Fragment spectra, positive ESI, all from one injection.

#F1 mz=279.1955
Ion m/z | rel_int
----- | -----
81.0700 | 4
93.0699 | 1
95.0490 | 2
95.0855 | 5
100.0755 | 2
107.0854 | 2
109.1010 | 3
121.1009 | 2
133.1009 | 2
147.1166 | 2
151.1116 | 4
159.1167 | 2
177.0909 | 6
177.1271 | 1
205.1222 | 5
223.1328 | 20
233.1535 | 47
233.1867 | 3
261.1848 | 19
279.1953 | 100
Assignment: Ion formula C17H27O3+; adduct and structure open. It comes off at 9.6 min.
Fragment ions: m/z 81.0700 C6H9+; m/z 95.0855 C7H11+; m/z 107.0854 C8H11+; m/z 109.1010 C8H13+; m/z 147.1166 C11H15+; m/z 151.1116 C10H15O+; m/z 177.0909 C11H13O2+; m/z 205.1222 C13H17O2+ (C4H10O lost); m/z 223.1328 C13H19O3+ (C4H8 lost); m/z 233.1535 C15H21O2+ (C2H6O lost); m/z 261.1848 C17H25O2+ (H2O lost); m/z 279.1953 C17H27O3+ precursor

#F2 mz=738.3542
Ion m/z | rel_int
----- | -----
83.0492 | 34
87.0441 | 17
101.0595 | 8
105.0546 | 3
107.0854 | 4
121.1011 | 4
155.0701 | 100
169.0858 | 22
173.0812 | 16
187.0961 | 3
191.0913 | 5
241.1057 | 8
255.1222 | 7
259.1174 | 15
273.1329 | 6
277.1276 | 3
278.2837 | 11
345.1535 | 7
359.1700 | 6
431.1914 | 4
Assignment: Ion C33H56NO17+, likely [M+NH4]+ of C33H52O17; structure open. It comes off at 9.6 min.
Fragment ions: m/z 83.0492 C5H7O+; m/z 87.0441 C4H7O2+; m/z 101.0595 C5H9O2+; m/z 155.0701 C8H11O3+; m/z 169.0858 C9H13O3+; m/z 173.0812 C8H13O4+; m/z 191.0913 C8H15O5+; m/z 255.1222 C13H19O5+; m/z 259.1174 C12H19O6+; m/z 273.1329 C13H21O6+; m/z 278.2837 C19H36N+; m/z 345.1535 C16H25O8+; m/z 359.1700 C17H27O8+

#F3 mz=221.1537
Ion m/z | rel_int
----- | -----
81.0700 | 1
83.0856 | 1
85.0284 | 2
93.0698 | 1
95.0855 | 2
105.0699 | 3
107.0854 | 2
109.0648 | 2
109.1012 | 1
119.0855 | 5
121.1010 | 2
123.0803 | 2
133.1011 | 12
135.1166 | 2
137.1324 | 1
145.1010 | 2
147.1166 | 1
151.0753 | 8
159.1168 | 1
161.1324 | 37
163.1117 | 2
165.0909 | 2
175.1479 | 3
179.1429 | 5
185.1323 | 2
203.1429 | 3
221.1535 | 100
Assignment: Ion formula C14H21O2+; adduct and structure open. It comes off at 9.6 min.
Fragment ions: m/z 85.0284 C4H5O2+; m/z 95.0855 C7H11+; m/z 105.0699 C8H9+; m/z 107.0854 C8H11+; m/z 109.0648 C7H9O+; m/z 119.0855 C9H11+; m/z 123.0803 C8H11O+ (C6H10O lost); m/z 133.1011 C10H13+ (C4H8O2 lost); m/z 135.1166 C10H15+ (C4H6O2 lost); m/z 145.1010 C11H13+ (C3H8O2 lost); m/z 151.0753 C9H11O2+ (C5H10 lost); m/z 161.1324 C12H17+ (C2H4O2 lost); m/z 163.1117 C11H15O+ (C3H6O lost); m/z 165.0909 C10H13O2+ (C4H8 lost); m/z 175.1479 C13H19+ (CH2O2 lost); m/z 179.1429 C12H19O+ (C2H2O lost); m/z 185.1323 C14H17+ (2 H2O lost); m/z 203.1429 C14H19O+ (H2O lost); m/z 221.1535 C14H21O2+ precursor

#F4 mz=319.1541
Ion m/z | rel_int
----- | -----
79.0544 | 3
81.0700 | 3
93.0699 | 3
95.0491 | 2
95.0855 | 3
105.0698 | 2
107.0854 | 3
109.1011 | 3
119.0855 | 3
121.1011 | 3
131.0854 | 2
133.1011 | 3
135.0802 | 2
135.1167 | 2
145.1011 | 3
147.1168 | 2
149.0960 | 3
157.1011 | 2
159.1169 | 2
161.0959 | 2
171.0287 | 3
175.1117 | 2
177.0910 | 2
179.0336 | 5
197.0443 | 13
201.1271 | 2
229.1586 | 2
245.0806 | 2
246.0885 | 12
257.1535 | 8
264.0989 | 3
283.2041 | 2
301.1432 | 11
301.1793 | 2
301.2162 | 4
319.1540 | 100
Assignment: Ion formula C18H23O5+; adduct and structure open. It comes off at 9.6 min.
Fragment ions: m/z 79.0544 C6H7+; m/z 81.0700 C6H9+; m/z 93.0699 C7H9+; m/z 95.0491 C6H7O+; m/z 95.0855 C7H11+; m/z 105.0698 C8H9+; m/z 107.0854 C8H11+; m/z 109.1011 C8H13+; m/z 119.0855 C9H11+; m/z 131.0854 C10H11+; m/z 133.1011 C10H13+; m/z 135.0802 C9H11O+; m/z 135.1167 C10H15+; m/z 145.1011 C11H13+; m/z 147.1168 C11H15+; m/z 149.0960 C10H13O+; m/z 157.1011 C12H13+; m/z 159.1169 C12H15+; m/z 161.0959 C11H13O+; m/z 171.0287 C7H7O5+; m/z 175.1117 C12H15O+; m/z 177.0910 C11H13O2+; m/z 179.0336 C9H7O4+; m/z 197.0443 C9H9O5+; m/z 201.1271 C14H17O+; m/z 229.1586 C16H21O+ (C2H2O4 lost); m/z 245.0806 C14H13O4+ (C4H10O lost); m/z 246.0885 C14H14O4+•; m/z 257.1535 C17H21O2+ (CH2O3 lost); m/z 264.0989 C14H16O5+•; m/z 301.1432 C18H21O4+ (H2O lost); m/z 319.1540 C18H23O5+ precursor

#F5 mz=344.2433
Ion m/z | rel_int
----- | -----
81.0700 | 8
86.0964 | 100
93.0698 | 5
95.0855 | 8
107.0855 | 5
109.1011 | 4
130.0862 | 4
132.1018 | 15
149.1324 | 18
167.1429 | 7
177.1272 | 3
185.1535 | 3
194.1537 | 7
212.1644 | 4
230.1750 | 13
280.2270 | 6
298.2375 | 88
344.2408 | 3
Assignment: Ion C18H34NO5+, likely [M+H]+ of C18H33NO5; structure open. Class: Carboxylic acids and derivatives. It comes off at 9.6 min.
Fragment ions: m/z 81.0700 C6H9+; m/z 86.0964 C5H12N+; m/z 93.0698 C7H9+; m/z 95.0855 C7H11+; m/z 107.0855 C8H11+; m/z 132.1018 C6H14NO2+; m/z 149.1324 C11H17+; m/z 167.1429 C11H19O+; m/z 194.1537 C12H20NO+; m/z 230.1750 C12H24NO3+; m/z 280.2270 C17H30NO2+ (CH2O2 + H2O lost); m/z 298.2375 C17H32NO3+ (CH2O2 lost); m/z 344.2408 C18H34NO5+ precursor

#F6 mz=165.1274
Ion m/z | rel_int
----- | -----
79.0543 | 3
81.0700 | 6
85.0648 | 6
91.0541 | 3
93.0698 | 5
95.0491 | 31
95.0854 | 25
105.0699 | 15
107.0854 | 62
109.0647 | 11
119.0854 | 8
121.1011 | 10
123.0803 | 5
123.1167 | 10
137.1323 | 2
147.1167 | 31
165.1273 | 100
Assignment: Ion formula C11H17O+; adduct and structure open. It comes off at 9.7 min.
Fragment ions: m/z 79.0543 C6H7+ (C5H10O lost); m/z 81.0700 C6H9+ (C5H8O lost); m/z 85.0648 C5H9O+ (C6H8 lost); m/z 91.0541 C7H7+ (C4H10O lost); m/z 93.0698 C7H9+ (C4H8O lost); m/z 95.0491 C6H7O+ (C5H10 lost); m/z 95.0854 C7H11+ (C4H6O lost); m/z 105.0699 C8H9+ (C3H8O lost); m/z 107.0854 C8H11+ (C3H6O lost); m/z 109.0647 C7H9O+ (C4H8 lost); m/z 119.0854 C9H11+ (C2H6O lost); m/z 123.0803 C8H11O+ (C3H6 lost); m/z 123.1167 C9H15+ (C2H2O lost); m/z 147.1167 C11H15+ (H2O lost); m/z 165.1273 C11H17O+ precursor

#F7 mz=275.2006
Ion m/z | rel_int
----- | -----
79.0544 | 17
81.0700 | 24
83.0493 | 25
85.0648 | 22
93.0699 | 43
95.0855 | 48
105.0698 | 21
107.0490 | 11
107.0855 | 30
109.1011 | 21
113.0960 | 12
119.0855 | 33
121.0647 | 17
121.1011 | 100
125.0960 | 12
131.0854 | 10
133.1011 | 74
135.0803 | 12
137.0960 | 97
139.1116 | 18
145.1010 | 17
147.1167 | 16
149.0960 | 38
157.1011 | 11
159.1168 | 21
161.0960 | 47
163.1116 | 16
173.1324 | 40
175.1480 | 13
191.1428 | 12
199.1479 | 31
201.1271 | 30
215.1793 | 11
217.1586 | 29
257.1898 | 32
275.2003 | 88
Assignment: Ion formula C18H27O2+; adduct and structure open. It comes off at 9.7 min.
Structure candidates for C18H26O2 [M+H]+, most likely first: CC(=O)CCC=C(C)C=CC1C(C)=CC(=O)CC1(C)C (0.06); CC(=O)C=CC=C(C)C=CC1=C(C)C(O)CCC1(C)C (0.04); CC(=O)C=CC=C(C)C=CC12OC1(C)CCCC2(C)C (0.04); something else (0.86)
Fragment ions: m/z 79.0544 C6H7+; m/z 81.0700 C6H9+; m/z 83.0493 C5H7O+; m/z 85.0648 C5H9O+; m/z 93.0699 C7H9+; m/z 95.0855 C7H11+; m/z 105.0698 C8H9+; m/z 107.0490 C7H7O+; m/z 107.0855 C8H11+; m/z 109.1011 C8H13+; m/z 113.0960 C7H13O+; m/z 119.0855 C9H11+; m/z 121.0647 C8H9O+; m/z 125.0960 C8H13O+; m/z 131.0854 C10H11+; m/z 133.1011 C10H13+; m/z 135.0803 C9H11O+; m/z 137.0960 C9H13O+; m/z 139.1116 C9H15O+; m/z 145.1010 C11H13+; m/z 147.1167 C11H15+; m/z 149.0960 C10H13O+; m/z 157.1011 C12H13+; m/z 159.1168 C12H15+; m/z 161.0960 C11H13O+; m/z 163.1116 C11H15O+; m/z 173.1324 C13H17+; m/z 175.1480 C13H19+; m/z 191.1428 C13H19O+ (C5H8O lost); m/z 199.1479 C15H19+ (C3H8O2 lost); m/z 201.1271 C14H17O+ (C4H10O lost); m/z 215.1793 C16H23+ (C2H4O2 lost); m/z 217.1586 C15H21O+ (C3H6O lost); m/z 257.1898 C18H25O+ (H2O lost); m/z 275.2003 C18H27O2+ precursor

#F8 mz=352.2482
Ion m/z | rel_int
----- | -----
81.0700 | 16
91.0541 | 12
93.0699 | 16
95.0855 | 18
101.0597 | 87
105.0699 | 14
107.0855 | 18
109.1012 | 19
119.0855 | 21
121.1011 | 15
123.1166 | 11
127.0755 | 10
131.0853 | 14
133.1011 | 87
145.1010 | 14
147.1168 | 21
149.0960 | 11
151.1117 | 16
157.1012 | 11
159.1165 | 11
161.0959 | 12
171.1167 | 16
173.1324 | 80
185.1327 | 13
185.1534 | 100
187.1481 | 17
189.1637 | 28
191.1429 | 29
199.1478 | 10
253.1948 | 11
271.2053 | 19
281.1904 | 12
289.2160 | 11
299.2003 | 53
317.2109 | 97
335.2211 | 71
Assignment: Ion C20H34NO4+, likely [M+NH4]+ of C20H30O4; structure open. It comes off at 9.7 min.
Fragment ions: m/z 81.0700 C6H9+; m/z 91.0541 C7H7+; m/z 93.0699 C7H9+; m/z 95.0855 C7H11+; m/z 101.0597 C5H9O2+; m/z 105.0699 C8H9+; m/z 107.0855 C8H11+; m/z 109.1012 C8H13+; m/z 119.0855 C9H11+; m/z 123.1166 C9H15+; m/z 127.0755 C7H11O2+; m/z 131.0853 C10H11+; m/z 133.1011 C10H13+; m/z 145.1010 C11H13+; m/z 147.1168 C11H15+; m/z 149.0960 C10H13O+; m/z 151.1117 C10H15O+; m/z 157.1012 C12H13+; m/z 159.1165 C12H15+; m/z 161.0959 C11H13O+; m/z 171.1167 C13H15+; m/z 173.1324 C13H17+; m/z 185.1327 C14H17+; m/z 185.1534 C11H21O2+; m/z 187.1481 C14H19+; m/z 189.1637 C14H21+; m/z 191.1429 C13H19O+; m/z 253.1948 C19H25+ (CH9NO4 lost); m/z 271.2053 C19H27O+ (CH7NO3 lost); m/z 281.1904 C20H25O+ (H9NO3 lost); m/z 289.2160 C19H29O2+ (CH5NO2 lost); m/z 299.2003 C20H27O2+ (2 H2O + NH3 lost); m/z 317.2109 C20H29O3+ (H2O + NH3 lost); m/z 335.2211 C20H31O4+ (NH3 lost)

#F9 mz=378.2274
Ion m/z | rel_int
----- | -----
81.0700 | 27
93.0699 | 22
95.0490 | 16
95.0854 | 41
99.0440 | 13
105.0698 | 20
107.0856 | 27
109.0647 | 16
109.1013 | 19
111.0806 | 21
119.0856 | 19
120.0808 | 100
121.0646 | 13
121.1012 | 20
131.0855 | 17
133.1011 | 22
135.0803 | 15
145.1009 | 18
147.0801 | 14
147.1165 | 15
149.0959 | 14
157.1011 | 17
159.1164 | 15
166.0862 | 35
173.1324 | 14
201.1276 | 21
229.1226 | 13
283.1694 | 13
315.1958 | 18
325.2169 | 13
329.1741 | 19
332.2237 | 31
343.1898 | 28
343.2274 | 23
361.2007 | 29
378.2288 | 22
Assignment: Ion formula C21H32NO5+; adduct and structure open. It comes off at 9.8 min.
Fragment ions: m/z 81.0700 C6H9+; m/z 93.0699 C7H9+; m/z 95.0490 C6H7O+; m/z 95.0854 C7H11+; m/z 99.0440 C5H7O2+; m/z 105.0698 C8H9+; m/z 107.0856 C8H11+; m/z 109.0647 C7H9O+; m/z 109.1013 C8H13+; m/z 111.0806 C7H11O+; m/z 119.0856 C9H11+; m/z 120.0808 C8H10N+; m/z 121.0646 C8H9O+; m/z 131.0855 C10H11+; m/z 133.1011 C10H13+; m/z 135.0803 C9H11O+; m/z 145.1009 C11H13+; m/z 147.0801 C10H11O+; m/z 147.1165 C11H15+; m/z 149.0959 C10H13O+; m/z 157.1011 C12H13+; m/z 159.1164 C12H15+; m/z 166.0862 C9H12NO2+; m/z 173.1324 C13H17+; m/z 201.1276 C14H17O+; m/z 229.1226 C15H17O2+; m/z 283.1694 C19H23O2+ (C2H9NO3 lost); m/z 315.1958 C20H27O3+ (CH5NO2 lost); m/z 329.1741 C20H25O4+ (CH7NO lost); m/z 343.1898 C21H27O4+ (H2O + NH3 lost); m/z 361.2007 C21H29O5+ (NH3 lost); m/z 378.2288 C21H32NO5+ precursor

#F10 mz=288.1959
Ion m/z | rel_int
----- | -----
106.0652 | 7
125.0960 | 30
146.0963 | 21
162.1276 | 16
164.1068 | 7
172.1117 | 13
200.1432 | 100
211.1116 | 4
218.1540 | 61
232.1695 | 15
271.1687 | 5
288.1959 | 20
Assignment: Ion formula C18H26NO2+; adduct and structure open. It comes off at 9.8 min.
Fragment ions: m/z 106.0652 C7H8N+; m/z 125.0960 C8H13O+; m/z 146.0963 C10H12N+; m/z 162.1276 C11H16N+; m/z 164.1068 C10H14NO+; m/z 172.1117 C12H14N+; m/z 200.1432 C14H18N+ (C4H8O2 lost); m/z 218.1540 C14H20NO+ (C4H6O lost); m/z 232.1695 C15H22NO+ (C3H4O lost); m/z 271.1687 C18H23O2+ (NH3 lost); m/z 288.1959 C18H26NO2+ precursor

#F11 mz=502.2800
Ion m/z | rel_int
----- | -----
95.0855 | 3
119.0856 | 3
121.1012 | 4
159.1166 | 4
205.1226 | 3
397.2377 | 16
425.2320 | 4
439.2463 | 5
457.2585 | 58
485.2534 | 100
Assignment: Ion C28H40NO7+, likely [M+NH4]+ of C28H36O7; structure open. It comes off at 9.8 min.
Fragment ions: m/z 159.1166 C12H15+; m/z 397.2377 C25H33O4+; m/z 425.2320 C26H33O5+ (C2H7NO2 lost); m/z 439.2463 C27H35O5+ (CH5NO2 lost); m/z 457.2585 C27H37O6+ (CH3NO lost); m/z 485.2534 C28H37O7+ (NH3 lost)

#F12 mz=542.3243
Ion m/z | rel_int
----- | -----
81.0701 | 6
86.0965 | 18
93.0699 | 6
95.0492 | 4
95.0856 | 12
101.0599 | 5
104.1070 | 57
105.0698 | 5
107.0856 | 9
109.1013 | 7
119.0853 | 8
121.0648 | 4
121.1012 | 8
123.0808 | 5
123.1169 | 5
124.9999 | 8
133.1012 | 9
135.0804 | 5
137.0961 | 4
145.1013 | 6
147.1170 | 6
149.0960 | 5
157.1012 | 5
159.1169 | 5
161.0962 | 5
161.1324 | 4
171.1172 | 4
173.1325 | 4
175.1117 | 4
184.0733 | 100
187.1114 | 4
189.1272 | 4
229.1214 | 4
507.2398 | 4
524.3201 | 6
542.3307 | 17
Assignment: Fragments are those of a lysophosphatidylcholine. Mass fits LPC 20:5, C28H48NO7P, as [M+H]+. Double-bond position and branching are not determined. It comes off at 9.8 min.
Fragment ions: m/z 81.0701 C6H9+; m/z 86.0965 C5H12N+; m/z 93.0699 C7H9+; m/z 95.0492 C6H7O+; m/z 95.0856 C7H11+; m/z 101.0599 C5H9O2+; m/z 104.1070 C5H14NO+; m/z 105.0698 C8H9+; m/z 107.0856 C8H11+; m/z 109.1013 C8H13+; m/z 119.0853 C9H11+; m/z 121.0648 C8H9O+; m/z 123.0808 C8H11O+; m/z 123.1169 C9H15+; m/z 124.9999 C2H6O4P+; m/z 133.1012 C10H13+; m/z 135.0804 C9H11O+; m/z 145.1013 C11H13+; m/z 147.1170 C11H15+; m/z 149.0960 C10H13O+; m/z 157.1012 C12H13+; m/z 159.1169 C12H15+; m/z 161.0962 C11H13O+; m/z 161.1324 C12H17+; m/z 171.1172 C13H15+; m/z 184.0733 C5H15NO4P+; m/z 187.1114 C13H15O+; m/z 189.1272 C13H17O+

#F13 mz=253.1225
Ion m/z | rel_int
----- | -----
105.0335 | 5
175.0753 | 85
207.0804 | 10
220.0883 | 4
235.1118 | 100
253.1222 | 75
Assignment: Ion C17H17O2+, likely [M+H]+ of C17H16O2; structure open. It comes off at 9.8 min.
Fragment ions: m/z 105.0335 C7H5O+; m/z 175.0753 C11H11O2+ (C6H6 lost); m/z 207.0804 C15H11O+ (C2H6O lost); m/z 235.1118 C17H15O+ (H2O lost); m/z 253.1222 C17H17O2+ precursor

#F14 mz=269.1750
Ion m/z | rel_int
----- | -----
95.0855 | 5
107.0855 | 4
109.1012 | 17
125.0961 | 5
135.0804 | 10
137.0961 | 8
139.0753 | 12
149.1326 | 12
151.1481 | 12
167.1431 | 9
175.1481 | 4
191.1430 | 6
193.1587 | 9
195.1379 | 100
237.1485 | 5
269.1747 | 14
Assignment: Ion C15H25O4+, likely [M+H]+ of C15H24O4; structure open. It comes off at 9.8 min.
Fragment ions: m/z 95.0855 C7H11+; m/z 107.0855 C8H11+; m/z 109.1012 C8H13+; m/z 125.0961 C8H13O+; m/z 135.0804 C9H11O+; m/z 137.0961 C9H13O+; m/z 139.0753 C8H11O2+; m/z 149.1326 C11H17+; m/z 151.1481 C11H19+; m/z 167.1431 C11H19O+; m/z 175.1481 C13H19+ (C2H6O4 lost); m/z 191.1430 C13H19O+ (C2H6O3 lost); m/z 193.1587 C13H21O+ (C2H4O3 lost); m/z 195.1379 C12H19O2+ (C3H6O2 lost); m/z 237.1485 C14H21O3+ (CH4O lost); m/z 269.1747 C15H25O4+ precursor

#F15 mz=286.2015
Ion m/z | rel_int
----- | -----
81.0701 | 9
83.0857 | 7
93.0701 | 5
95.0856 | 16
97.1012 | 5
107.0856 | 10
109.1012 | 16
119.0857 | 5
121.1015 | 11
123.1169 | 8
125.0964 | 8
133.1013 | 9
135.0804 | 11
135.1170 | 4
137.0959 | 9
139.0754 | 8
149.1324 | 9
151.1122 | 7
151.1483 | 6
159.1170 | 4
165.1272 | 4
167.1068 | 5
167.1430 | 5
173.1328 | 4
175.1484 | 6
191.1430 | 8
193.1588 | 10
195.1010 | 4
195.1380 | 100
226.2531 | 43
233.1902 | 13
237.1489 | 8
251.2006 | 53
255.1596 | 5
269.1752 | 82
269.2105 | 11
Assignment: Ion C15H28NO4+, likely [M+NH4]+ of C15H24O4; structure open. It comes off at 9.9 min.
Fragment ions: m/z 81.0701 C6H9+; m/z 83.0857 C6H11+; m/z 93.0701 C7H9+; m/z 95.0856 C7H11+; m/z 97.1012 C7H13+; m/z 107.0856 C8H11+; m/z 109.1012 C8H13+; m/z 119.0857 C9H11+; m/z 123.1169 C9H15+; m/z 125.0964 C8H13O+; m/z 133.1013 C10H13+; m/z 135.0804 C9H11O+; m/z 135.1170 C10H15+; m/z 137.0959 C9H13O+; m/z 139.0754 C8H11O2+; m/z 149.1324 C11H17+; m/z 151.1122 C10H15O+; m/z 151.1483 C11H19+; m/z 159.1170 C12H15+; m/z 165.1272 C11H17O+; m/z 167.1068 C10H15O2+; m/z 167.1430 C11H19O+; m/z 173.1328 C13H17+; m/z 175.1484 C13H19+; m/z 191.1430 C13H19O+ (C2H9NO3 lost); m/z 193.1588 C13H21O+ (C2H7NO3 lost); m/z 195.1380 C12H19O2+ (C3H9NO2 lost); m/z 237.1489 C14H21O3+ (CH7NO lost); m/z 255.1596 C14H23O4+ (CH5N lost); m/z 269.1752 C15H25O4+ (NH3 lost)

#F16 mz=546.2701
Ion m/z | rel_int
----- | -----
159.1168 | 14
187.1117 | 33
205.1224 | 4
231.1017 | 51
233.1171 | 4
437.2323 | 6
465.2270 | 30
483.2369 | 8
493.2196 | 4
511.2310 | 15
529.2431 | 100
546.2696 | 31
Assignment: Ion C29H40NO9+, likely [M+NH4]+ of C29H36O9; structure open. It comes off at 9.9 min.
Fragment ions: m/z 159.1168 C12H15+; m/z 187.1117 C13H15O+; m/z 205.1224 C13H17O2+; m/z 231.1017 C14H15O3+; m/z 437.2323 C27H33O5+; m/z 465.2270 C28H33O6+ (CH7NO3 lost); m/z 483.2369 C28H35O7+ (CH5NO2 lost); m/z 511.2310 C29H35O8+ (H2O + NH3 lost); m/z 529.2431 C29H37O9+ (NH3 lost); m/z 546.2696 C29H40NO9+ precursor

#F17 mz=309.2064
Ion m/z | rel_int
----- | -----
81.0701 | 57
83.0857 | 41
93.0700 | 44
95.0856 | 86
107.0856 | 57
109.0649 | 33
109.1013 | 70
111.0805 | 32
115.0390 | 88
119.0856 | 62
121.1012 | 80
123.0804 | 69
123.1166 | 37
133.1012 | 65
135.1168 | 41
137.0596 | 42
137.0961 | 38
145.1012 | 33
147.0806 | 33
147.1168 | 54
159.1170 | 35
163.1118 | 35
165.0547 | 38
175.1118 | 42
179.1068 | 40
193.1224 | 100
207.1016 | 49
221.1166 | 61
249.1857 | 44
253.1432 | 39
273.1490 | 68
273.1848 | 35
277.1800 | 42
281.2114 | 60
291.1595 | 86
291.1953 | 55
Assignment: Ion formula probably C18H29O4+. It comes off at 9.9 min.
Fragment ions: m/z 81.0701 C6H9+; m/z 83.0857 C6H11+; m/z 93.0700 C7H9+; m/z 95.0856 C7H11+; m/z 107.0856 C8H11+; m/z 109.0649 C7H9O+; m/z 109.1013 C8H13+; m/z 111.0805 C7H11O+; m/z 115.0390 C5H7O3+; m/z 119.0856 C9H11+; m/z 123.0804 C8H11O+; m/z 123.1166 C9H15+; m/z 133.1012 C10H13+; m/z 135.1168 C10H15+; m/z 137.0596 C8H9O2+; m/z 137.0961 C9H13O+; m/z 145.1012 C11H13+; m/z 147.0806 C10H11O+; m/z 147.1168 C11H15+; m/z 159.1170 C12H15+; m/z 163.1118 C11H15O+; m/z 165.0547 C9H9O3+; m/z 175.1118 C12H15O+; m/z 179.1068 C11H15O2+; m/z 193.1224 C12H17O2+; m/z 207.1016 C12H15O3+; m/z 221.1166 C13H17O3+ (C5H12O lost); m/z 249.1857 C16H25O2+ (C2H4O2 lost); m/z 253.1432 C14H21O4+ (C4H8 lost); m/z 273.1848 C18H25O2+ (2 H2O lost); m/z 277.1800 C17H25O3+ (CH4O lost); m/z 281.2114 C17H29O3+ (CO lost); m/z 291.1953 C18H27O3+ (H2O lost)

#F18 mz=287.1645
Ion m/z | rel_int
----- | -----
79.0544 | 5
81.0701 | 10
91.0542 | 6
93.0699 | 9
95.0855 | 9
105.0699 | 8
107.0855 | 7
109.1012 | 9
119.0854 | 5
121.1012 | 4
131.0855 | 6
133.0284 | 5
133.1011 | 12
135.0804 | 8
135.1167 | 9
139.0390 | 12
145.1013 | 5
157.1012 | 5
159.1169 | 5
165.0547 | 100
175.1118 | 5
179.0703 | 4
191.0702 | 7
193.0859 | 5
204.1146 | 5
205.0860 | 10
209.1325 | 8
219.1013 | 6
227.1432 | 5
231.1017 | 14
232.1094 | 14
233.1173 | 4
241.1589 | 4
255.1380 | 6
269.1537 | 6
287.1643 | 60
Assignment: Ion formula C18H23O3+; adduct and structure open. It comes off at 9.9 min.
Fragment ions: m/z 79.0544 C6H7+; m/z 81.0701 C6H9+; m/z 91.0542 C7H7+; m/z 93.0699 C7H9+; m/z 95.0855 C7H11+; m/z 105.0699 C8H9+; m/z 107.0855 C8H11+; m/z 109.1012 C8H13+; m/z 119.0854 C9H11+; m/z 131.0855 C10H11+; m/z 133.0284 C8H5O2+; m/z 133.1011 C10H13+; m/z 135.0804 C9H11O+; m/z 135.1167 C10H15+; m/z 139.0390 C7H7O3+; m/z 145.1013 C11H13+; m/z 157.1012 C12H13+; m/z 159.1169 C12H15+; m/z 165.0547 C9H9O3+; m/z 175.1118 C12H15O+; m/z 179.0703 C10H11O3+; m/z 191.0702 C11H11O3+ (C7H12 lost); m/z 193.0859 C11H13O3+ (C7H10 lost); m/z 205.0860 C12H13O3+ (C6H10 lost); m/z 209.1325 C16H17+ (C2H6O3 lost); m/z 219.1013 C13H15O3+ (C5H8 lost); m/z 227.1432 C16H19O+ (C2H4O2 lost); m/z 231.1017 C14H15O3+ (C4H8 lost); m/z 232.1094 C14H16O3+•; m/z 233.1173 C14H17O3+ (C4H6 lost); m/z 241.1589 C17H21O+ (CH2O2 lost); m/z 255.1380 C17H19O2+ (CH4O lost); m/z 269.1537 C18H21O2+ (H2O lost); m/z 287.1643 C18H23O3+ precursor

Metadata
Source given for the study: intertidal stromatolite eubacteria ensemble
Instrument: Q Exactive
Study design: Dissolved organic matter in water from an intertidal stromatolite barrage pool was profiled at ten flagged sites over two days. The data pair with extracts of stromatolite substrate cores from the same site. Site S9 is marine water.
Site: S4
Method: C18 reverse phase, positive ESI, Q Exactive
Setting: stromatolite barrage pool
Material: pool water (dissolved organic matter)
Study: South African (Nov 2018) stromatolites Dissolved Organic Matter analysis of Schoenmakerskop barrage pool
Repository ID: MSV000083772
